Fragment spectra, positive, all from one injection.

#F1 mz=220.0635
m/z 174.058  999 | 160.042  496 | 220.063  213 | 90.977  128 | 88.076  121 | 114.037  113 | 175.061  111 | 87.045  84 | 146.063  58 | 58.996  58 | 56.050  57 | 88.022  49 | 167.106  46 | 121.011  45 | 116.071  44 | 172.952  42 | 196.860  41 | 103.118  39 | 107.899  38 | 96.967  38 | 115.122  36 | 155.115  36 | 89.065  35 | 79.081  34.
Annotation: Likely formula C8H13NO4S ([M+H]+, ion C8H14NO4S+). Class: Carboxylic acids and derivatives. tR 1.4 min.
Chance of each structure for C8H13NO4S [M+H]+: COC(=O)C(C)N1CSCC1C(=O)O (in silico) 16%; something else 84%
Peak assignments: 56.050 = C3H6N+; 58.996 = C2H3S+; 87.045 = C4H7O2+; 88.022 = C3H6NS+; 88.076 = C4H10NO+; 114.037 = C5H8NS+; 116.071 = C5H10NO2+; 121.011 = C7H5S+; 146.063 = C6H12NOS+; 160.042 = C6H10NO2S+; 174.058 = C7H12NO2S+; 220.063 = precursor

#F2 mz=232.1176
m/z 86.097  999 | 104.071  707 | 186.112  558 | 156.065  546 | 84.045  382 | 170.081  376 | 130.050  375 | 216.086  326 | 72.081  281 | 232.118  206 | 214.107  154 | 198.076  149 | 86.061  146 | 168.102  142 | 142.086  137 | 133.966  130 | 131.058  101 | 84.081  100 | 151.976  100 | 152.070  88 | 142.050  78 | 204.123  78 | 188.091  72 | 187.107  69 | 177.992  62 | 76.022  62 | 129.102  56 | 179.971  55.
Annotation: Likely formula C10H17NO5 ([M+H]+, ion C10H18NO5+). Class: Carboxylic acids and derivatives. tR 0.3 min.
Peak assignments: 72.081 = C4H10N+; 84.045 = C4H6NO+; 84.081 = C5H10N+; 86.061 = C4H8NO+; 86.097 = C5H12N+; 104.071 = C4H10NO2+; 130.050 = C5H8NO3+; 142.050 = C6H8NO3+; 142.086 = C7H12NO2+; 152.070 = C8H10NO2+; 156.065 = C7H10NO3+; 168.102 = C9H14NO2+; 170.081 = C8H12NO3+; 186.112 = C9H16NO3+; 188.091 = C8H14NO4+; 198.076 = C9H12NO4+; 204.123 = C9H18NO4+; 214.107 = C10H16NO4+; 216.086 = C9H14NO5+; 232.118 = precursor

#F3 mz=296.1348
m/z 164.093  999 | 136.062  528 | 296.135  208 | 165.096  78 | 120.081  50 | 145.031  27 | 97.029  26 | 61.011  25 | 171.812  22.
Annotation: Likely formula C12H17N5O4 ([M+H]+, ion C12H18N5O4+). tR 1.0 min.
Chance of each structure for C12H17N5O4 [M+H]+: n6-ethyladenosine, CCNc1ncnc2c1ncn2C1OC(CO)C(O)C1O 38%; something else 62%
Peak assignments: 120.081 = C8H10N+; 136.062 = C5H6N5+; 164.093 = C7H10N5+; 296.135 = precursor

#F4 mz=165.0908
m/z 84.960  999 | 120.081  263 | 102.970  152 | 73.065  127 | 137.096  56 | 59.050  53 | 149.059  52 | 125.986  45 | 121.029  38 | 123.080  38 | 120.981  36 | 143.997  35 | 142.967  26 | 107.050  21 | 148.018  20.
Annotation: No confident match or formula. tR 1.8 min.

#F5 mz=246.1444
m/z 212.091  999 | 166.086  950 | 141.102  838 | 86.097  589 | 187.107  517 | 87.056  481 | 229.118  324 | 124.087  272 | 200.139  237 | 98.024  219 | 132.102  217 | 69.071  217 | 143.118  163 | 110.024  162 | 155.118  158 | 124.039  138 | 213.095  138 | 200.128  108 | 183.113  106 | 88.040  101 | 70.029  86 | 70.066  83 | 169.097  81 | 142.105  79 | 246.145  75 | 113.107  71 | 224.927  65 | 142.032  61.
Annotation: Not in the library, but it fragments like aspartylleucine (CC(C)CC(NC(=O)C(N)CC(=O)O)C(=O)O) offset by -0.9840 = +HN -O. That gives C10H19N3O4 ([M+H]+). The formula is firmer than the structure. tR 0.5 min.
Peak assignments: 69.071 = C5H9+; 70.029 = C3H4NO+; 70.066 = C4H8N+; 86.097 = C5H12N+; 87.056 = C3H7N2O+; 88.040 = C3H6NO2+; 98.024 = C4H4NO2+; 110.024 = C5H4NO2+; 113.107 = C6H13N2+; 124.039 = C6H6NO2+; 132.102 = C6H14NO2+; 141.102 = C7H13N2O+; 143.118 = C7H15N2O+; 155.118 = C8H15N2O+; 166.086 = C9H12NO2+; 169.097 = C8H13N2O2+; 183.113 = C9H15N2O2+; 187.107 = C8H15N2O3+; 200.139 = C9H18N3O2+; 229.118 = C10H17N2O4+; 246.145 = precursor

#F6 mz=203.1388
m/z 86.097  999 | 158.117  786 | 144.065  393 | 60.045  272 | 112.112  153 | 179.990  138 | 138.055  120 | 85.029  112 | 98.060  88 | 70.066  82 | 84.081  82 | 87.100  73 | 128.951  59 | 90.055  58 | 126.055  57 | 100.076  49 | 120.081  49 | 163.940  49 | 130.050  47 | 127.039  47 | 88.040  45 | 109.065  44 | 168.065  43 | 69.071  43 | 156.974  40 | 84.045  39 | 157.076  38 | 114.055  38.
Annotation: Likely formula C9H18N2O3 ([M+H]+, ion C9H19N2O3+). Class: Carboxylic acids and derivatives. tR 0.4 min.
Chance of each structure for C9H18N2O3 [M+H]+: Leu-ala, CC(C)CC(N)C(=O)NC(C)C(=O)O 21%; H-ile-ala-oh, CCC(C)C(N)C(=O)NC(C)C(=O)O 6%; something else 73%
Peak assignments: 60.045 = C2H6NO+; 69.071 = C5H9+; 70.066 = C4H8N+; 84.081 = C5H10N+; 85.029 = C4H5O2+; 86.097 = C5H12N+; 88.040 = C3H6NO2+; 90.055 = C3H8NO2+; 98.060 = C5H8NO+; 100.076 = C5H10NO+; 109.065 = C7H9O+; 112.112 = C7H14N+; 120.081 = C8H10N+; 126.055 = C6H8NO2+; 130.050 = C5H8NO3+; 144.065 = C6H10NO3+; 158.117 = C8H16NO2+

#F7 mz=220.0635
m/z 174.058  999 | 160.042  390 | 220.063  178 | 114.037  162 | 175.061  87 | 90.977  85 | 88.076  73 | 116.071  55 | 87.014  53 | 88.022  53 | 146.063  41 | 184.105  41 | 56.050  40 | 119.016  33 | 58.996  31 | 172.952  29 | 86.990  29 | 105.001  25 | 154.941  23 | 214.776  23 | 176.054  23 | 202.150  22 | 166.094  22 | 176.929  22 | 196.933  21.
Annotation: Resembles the [M+H]+ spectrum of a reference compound (CC(NC(CCS)C(=O)O)C(=O)O, m/z 208.0638); the precursor differs by +C. Ion C8H14NO4S+, neutral C8H13NO4S. The scaffold is a hypothesis. tR 1.8 min.
Peak assignments: 58.996 = C2H3S+; 86.990 = C3H3OS+; 88.022 = C3H6NS+; 105.001 = C3H5O2S+; 114.037 = C5H8NS+; 116.071 = C5H10NO2+; 119.016 = C4H7O2S+; 160.042 = C6H10NO2S+; 174.058 = C7H12NO2S+; 220.063 = precursor

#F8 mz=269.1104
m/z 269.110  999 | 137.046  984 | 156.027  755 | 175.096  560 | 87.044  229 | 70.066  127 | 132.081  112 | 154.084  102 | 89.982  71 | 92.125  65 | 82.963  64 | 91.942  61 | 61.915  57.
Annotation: Likely formula C10H18N2O5 ([M+Na]+, ion C10H18N2NaO5+). tR 0.7 min.
Chance of each structure for C10H18N2O5 [M+Na]+: Ile-Asp, CCC(C)C(N)C(=O)NC(CC(=O)O)C(=O)O 7%; aspartylleucine, CC(C)CC(NC(=O)C(N)CC(=O)O)C(=O)O 6%; Leu-Asp, CC(C)CC(N)C(=O)NC(CC(=O)O)C(=O)O 3%; something else 84%
Peak assignments: 70.066 = C4H8N+; 87.044 = C4H7O2+; 89.982 = CNO4+; 132.081 = C9H10N+; 154.084 = C6H13NNaO2+; 156.027 = C4H7NNaO4+; 175.096 = C8H15O4+; 269.110 = precursor

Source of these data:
Organism or sample type: Homo sapiens
MS platform: Q Exactive
Study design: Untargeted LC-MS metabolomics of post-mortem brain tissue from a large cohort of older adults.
Material: brain tissue
Study: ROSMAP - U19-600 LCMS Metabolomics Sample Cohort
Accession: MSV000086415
